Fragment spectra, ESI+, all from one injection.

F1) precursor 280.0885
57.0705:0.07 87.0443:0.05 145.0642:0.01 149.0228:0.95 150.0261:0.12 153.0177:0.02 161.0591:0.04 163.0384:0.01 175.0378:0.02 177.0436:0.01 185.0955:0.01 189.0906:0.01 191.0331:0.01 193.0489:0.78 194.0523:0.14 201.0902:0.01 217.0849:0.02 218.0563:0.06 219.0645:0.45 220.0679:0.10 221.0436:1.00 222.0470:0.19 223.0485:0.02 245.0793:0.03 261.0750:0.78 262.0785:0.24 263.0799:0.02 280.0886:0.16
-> No annotation. Eluted at 7.9 min.

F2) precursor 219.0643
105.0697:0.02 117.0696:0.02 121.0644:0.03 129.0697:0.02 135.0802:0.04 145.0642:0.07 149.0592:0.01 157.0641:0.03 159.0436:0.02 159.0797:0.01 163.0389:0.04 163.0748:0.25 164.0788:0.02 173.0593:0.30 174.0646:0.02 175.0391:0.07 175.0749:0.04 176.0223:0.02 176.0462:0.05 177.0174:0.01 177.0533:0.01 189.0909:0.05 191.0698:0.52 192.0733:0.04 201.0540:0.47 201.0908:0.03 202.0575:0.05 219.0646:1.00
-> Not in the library, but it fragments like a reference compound (Cc1oc(=O)c2c(O)cc(O)c(C=O)c2c1C) offset by -15.9949 = -O. Formula C12H10O4, [M+H]+. Likely change: one oxygen fewer (a deoxy form). Treat the relationship as a lead only. Co-elutes with F1, which gives this ion as a fragment: possibly formed in the source. Eluted at 8.0 min.
Peak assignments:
  105.0697 C8H9+
  117.0696 C9H9+
  121.0644 C8H9O+ loss of C4H2O3
  129.0697 C10H9+ loss of C2H2O4
  135.0802 C9H11O+ loss of C3O3
  145.0642 C10H9O+ loss of C2H2O3
  149.0592 C9H9O2+ loss of C3H2O2
  157.0641 C11H9O+ loss of CH2O3
  159.0436 C10H7O2+ loss of C2H4O2
  163.0389 C9H7O3+ loss of C3H4O
  163.0748 C10H11O2+ loss of C2O2
  173.0593 C11H9O2+ loss of CH2O2
  175.0391 C10H7O3+ loss of C2H4O
  175.0749 C11H11O2+ loss of CO2
  191.0698 C11H11O3+ loss of CO
  201.0540 C12H9O3+ loss of H2O
  219.0646 C12H11O4+ precursor

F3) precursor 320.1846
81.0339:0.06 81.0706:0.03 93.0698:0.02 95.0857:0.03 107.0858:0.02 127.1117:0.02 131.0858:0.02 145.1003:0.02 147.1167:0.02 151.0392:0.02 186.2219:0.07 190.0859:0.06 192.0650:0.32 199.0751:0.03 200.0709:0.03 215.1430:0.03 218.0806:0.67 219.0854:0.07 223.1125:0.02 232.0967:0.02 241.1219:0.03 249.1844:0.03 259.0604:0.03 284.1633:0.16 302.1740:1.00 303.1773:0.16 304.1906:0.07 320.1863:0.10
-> Composition C18H26NO4+; not identified further. Eluted at 8.0 min.
Peak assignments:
  81.0339 C5H5O+
  190.0859 C11H12NO2+
  192.0650 C10H10NO3+
  218.0806 C12H12NO3+
  284.1633 C18H22NO2+ loss of 2 H2O
  302.1740 C18H24NO3+ loss of H2O
  320.1863 C18H26NO4+ precursor

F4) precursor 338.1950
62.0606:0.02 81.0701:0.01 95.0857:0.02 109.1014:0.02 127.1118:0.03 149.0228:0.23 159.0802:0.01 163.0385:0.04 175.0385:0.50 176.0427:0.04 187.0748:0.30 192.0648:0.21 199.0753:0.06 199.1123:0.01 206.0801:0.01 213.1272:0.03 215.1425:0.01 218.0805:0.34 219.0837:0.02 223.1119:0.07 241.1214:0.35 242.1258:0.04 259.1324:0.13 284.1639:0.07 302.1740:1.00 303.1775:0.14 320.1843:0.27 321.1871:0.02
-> C18H28NO5+; most likely C18H27NO5 as [M+H]+. No structure assigned. Eluted at 8.0 min.
Peak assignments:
  149.0228 C8H5O3+
  175.0385 C10H7O3+
  192.0648 C10H10NO3+
  223.1119 C16H15O+
  241.1214 C16H17O2+ loss of C2H11NO3
  259.1324 C16H19O3+ loss of C2H9NO2
  284.1639 C18H22NO2+ loss of 3 H2O
  302.1740 C18H24NO3+ loss of 2 H2O
  320.1843 C18H26NO4+ loss of H2O

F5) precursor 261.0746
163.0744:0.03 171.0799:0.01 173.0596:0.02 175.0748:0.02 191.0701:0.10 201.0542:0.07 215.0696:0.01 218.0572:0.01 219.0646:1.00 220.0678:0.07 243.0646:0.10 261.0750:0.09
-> Composition C14H13O5+; not identified further. Eluted at 8.0 min.
Peak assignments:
  191.0701 C11H11O3+ loss of C3H2O2
  201.0542 C12H9O3+ loss of C2H4O2
  219.0646 C12H11O4+ loss of C2H2O
  243.0646 C14H11O4+ loss of H2O
  261.0750 C14H13O5+ precursor

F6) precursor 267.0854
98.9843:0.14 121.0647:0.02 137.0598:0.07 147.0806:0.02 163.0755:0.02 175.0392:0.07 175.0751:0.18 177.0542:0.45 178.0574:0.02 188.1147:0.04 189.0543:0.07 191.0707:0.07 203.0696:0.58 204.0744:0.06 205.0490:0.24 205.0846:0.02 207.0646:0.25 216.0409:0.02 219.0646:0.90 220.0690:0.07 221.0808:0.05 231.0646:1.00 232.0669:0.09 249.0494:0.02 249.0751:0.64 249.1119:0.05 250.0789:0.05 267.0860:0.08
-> Composition C13H15O6+; not identified further. Eluted at 8.0 min.
Peak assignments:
  137.0598 C8H9O2+
  175.0392 C10H7O3+ loss of C3H8O3
  175.0751 C11H11O2+ loss of C2H4O4
  177.0542 C10H9O3+ loss of C3H6O3
  189.0543 C11H9O3+ loss of C2H6O3
  191.0707 C11H11O3+ loss of C2H4O3
  203.0696 C12H11O3+ loss of CH2O2 + H2O
  205.0490 C11H9O4+ loss of C2H6O2
  207.0646 C11H11O4+ loss of C2H4O2
  219.0646 C12H11O4+ loss of CH4O2
  221.0808 C12H13O4+ loss of CH2O2
  231.0646 C13H11O4+ loss of 2 H2O
  249.0751 C13H13O5+ loss of H2O
  267.0860 C13H15O6+ precursor

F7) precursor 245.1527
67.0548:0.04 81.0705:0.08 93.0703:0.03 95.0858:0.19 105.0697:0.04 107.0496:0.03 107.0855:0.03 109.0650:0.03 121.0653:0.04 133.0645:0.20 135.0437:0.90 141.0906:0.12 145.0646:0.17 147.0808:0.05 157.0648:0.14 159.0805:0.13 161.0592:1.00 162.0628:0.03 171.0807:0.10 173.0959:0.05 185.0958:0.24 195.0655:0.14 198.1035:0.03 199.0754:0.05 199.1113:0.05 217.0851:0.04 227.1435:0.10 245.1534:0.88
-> Composition C16H21O2+; not identified further. Eluted at 8.1 min.
Peak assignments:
  81.0705 C6H9+
  95.0858 C7H11+
  121.0653 C8H9O+
  133.0645 C9H9O+
  135.0437 C8H7O2+
  141.0906 C8H13O2+
  145.0646 C10H9O+
  147.0808 C10H11O+ loss of C6H10O
  157.0648 C11H9O+ loss of C5H12O
  159.0805 C11H11O+ loss of C5H10O
  161.0592 C10H9O2+ loss of C6H12
  171.0807 C12H11O+ loss of C4H10O
  173.0959 C12H13O+ loss of C4H8O
  185.0958 C13H13O+ loss of C3H8O
  199.1113 C14H15O+ loss of C2H6O
  227.1435 C16H19O+ loss of H2O
  245.1534 C16H21O2+ precursor

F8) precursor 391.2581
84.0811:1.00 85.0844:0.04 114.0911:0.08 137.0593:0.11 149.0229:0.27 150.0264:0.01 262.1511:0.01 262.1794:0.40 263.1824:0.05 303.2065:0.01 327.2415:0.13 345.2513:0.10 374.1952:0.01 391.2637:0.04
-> Composition C22H35N2O4+; not identified further. Eluted at 8.2 min.
Peak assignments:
  84.0811 C5H10N+
  114.0911 C6H12NO+
  137.0593 C8H9O2+
  149.0229 C8H5O3+
  262.1794 C16H24NO2+
  327.2415 C21H31N2O+ loss of CH2O2 + H2O

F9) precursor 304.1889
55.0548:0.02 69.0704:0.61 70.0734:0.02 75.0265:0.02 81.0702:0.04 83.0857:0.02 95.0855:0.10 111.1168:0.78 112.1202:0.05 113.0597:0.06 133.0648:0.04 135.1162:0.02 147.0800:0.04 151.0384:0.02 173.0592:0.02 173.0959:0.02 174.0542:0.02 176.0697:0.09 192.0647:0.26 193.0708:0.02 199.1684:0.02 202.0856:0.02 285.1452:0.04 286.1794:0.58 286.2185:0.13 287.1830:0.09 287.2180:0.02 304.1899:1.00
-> Composition C18H26NO3+; not identified further. Eluted at 8.2 min.
Peak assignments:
  69.0704 C5H9+
  81.0702 C6H9+
  95.0855 C7H11+
  111.1168 C8H15+
  113.0597 C6H9O2+
  133.0648 C9H9O+
  147.0800 C10H11O+
  176.0697 C10H10NO2+
  192.0647 C10H10NO3+
  286.1794 C18H24NO2+ loss of H2O
  304.1899 C18H26NO3+ precursor

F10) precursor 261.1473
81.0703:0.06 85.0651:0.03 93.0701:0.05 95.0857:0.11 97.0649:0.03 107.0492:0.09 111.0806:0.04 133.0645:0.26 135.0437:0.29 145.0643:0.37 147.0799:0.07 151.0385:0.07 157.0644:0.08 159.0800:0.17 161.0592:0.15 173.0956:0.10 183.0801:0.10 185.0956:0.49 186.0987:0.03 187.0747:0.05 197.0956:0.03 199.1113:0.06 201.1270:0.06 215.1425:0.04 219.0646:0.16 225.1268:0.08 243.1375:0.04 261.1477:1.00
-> Composition C16H21O3+; not identified further. Eluted at 8.2 min.
Peak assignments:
  81.0703 C6H9+
  85.0651 C5H9O+
  93.0701 C7H9+
  95.0857 C7H11+
  97.0649 C6H9O+
  107.0492 C7H7O+
  111.0806 C7H11O+
  133.0645 C9H9O+
  135.0437 C8H7O2+
  145.0643 C10H9O+
  147.0799 C10H11O+
  151.0385 C8H7O3+
  157.0644 C11H9O+
  159.0800 C11H11O+
  161.0592 C10H9O2+
  173.0956 C12H13O+ loss of C4H8O2
  183.0801 C13H11O+ loss of C3H10O2
  185.0956 C13H13O+ loss of C3H8O2
  187.0747 C12H11O2+ loss of C4H10O
  197.0956 C14H13O+ loss of C2H8O2
  199.1113 C14H15O+ loss of C2H6O2
  201.1270 C14H17O+ loss of C2H4O2
  215.1425 C15H19O+ loss of CH2O2
  225.1268 C16H17O+ loss of 2 H2O
  243.1375 C16H19O2+ loss of H2O
  261.1477 C16H21O3+ precursor

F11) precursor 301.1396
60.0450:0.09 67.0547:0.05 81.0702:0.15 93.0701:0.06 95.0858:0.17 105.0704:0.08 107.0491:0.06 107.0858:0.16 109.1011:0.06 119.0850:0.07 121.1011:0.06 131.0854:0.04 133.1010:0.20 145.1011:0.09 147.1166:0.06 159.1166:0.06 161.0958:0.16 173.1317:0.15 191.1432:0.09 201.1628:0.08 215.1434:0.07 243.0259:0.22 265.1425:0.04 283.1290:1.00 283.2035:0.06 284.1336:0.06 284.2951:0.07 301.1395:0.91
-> C16H22NaO4+; most likely C16H22O4 as [M+Na]+. No structure assigned. Eluted at 8.2 min.
Peak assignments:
  67.0547 C5H7+
  81.0702 C6H9+
  93.0701 C7H9+
  95.0858 C7H11+
  105.0704 C8H9+
  107.0491 C7H7O+
  107.0858 C8H11+
  109.1011 C8H13+
  119.0850 C9H11+
  121.1011 C9H13+
  131.0854 C10H11+
  133.1010 C10H13+
  145.1011 C11H13+
  147.1166 C11H15+
  159.1166 C12H15+
  161.0958 C11H13O+
  173.1317 C13H17+
  191.1432 C13H19O+
  215.1434 C15H19O+ loss of CH3NaO3
  265.1425 C15H21O4+ loss of CHNa
  283.1290 C16H20NaO3+ loss of H2O
  301.1395 C16H22NaO4+ precursor

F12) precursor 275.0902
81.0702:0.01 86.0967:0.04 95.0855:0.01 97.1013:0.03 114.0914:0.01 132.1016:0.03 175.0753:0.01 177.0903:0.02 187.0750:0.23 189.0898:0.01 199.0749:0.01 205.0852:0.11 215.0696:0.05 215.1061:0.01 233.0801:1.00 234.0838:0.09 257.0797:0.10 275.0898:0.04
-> Composition C15H15O5+; not identified further. Eluted at 8.3 min.
Peak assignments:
  187.0750 C12H11O2+ loss of C3H4O3
  205.0852 C12H13O3+ loss of C3H2O2
  215.0696 C13H11O3+ loss of C2H4O2
  233.0801 C13H13O4+ loss of C2H2O
  257.0797 C15H13O4+ loss of H2O
  275.0898 C15H15O5+ precursor

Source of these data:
The study covers: Bacteria, Fungi
Instrument: Q Exactive Plus
Study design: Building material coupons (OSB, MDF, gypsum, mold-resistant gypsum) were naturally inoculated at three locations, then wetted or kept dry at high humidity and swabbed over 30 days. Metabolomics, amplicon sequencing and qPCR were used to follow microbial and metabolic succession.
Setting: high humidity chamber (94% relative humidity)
Material: building material coupon swab
Project: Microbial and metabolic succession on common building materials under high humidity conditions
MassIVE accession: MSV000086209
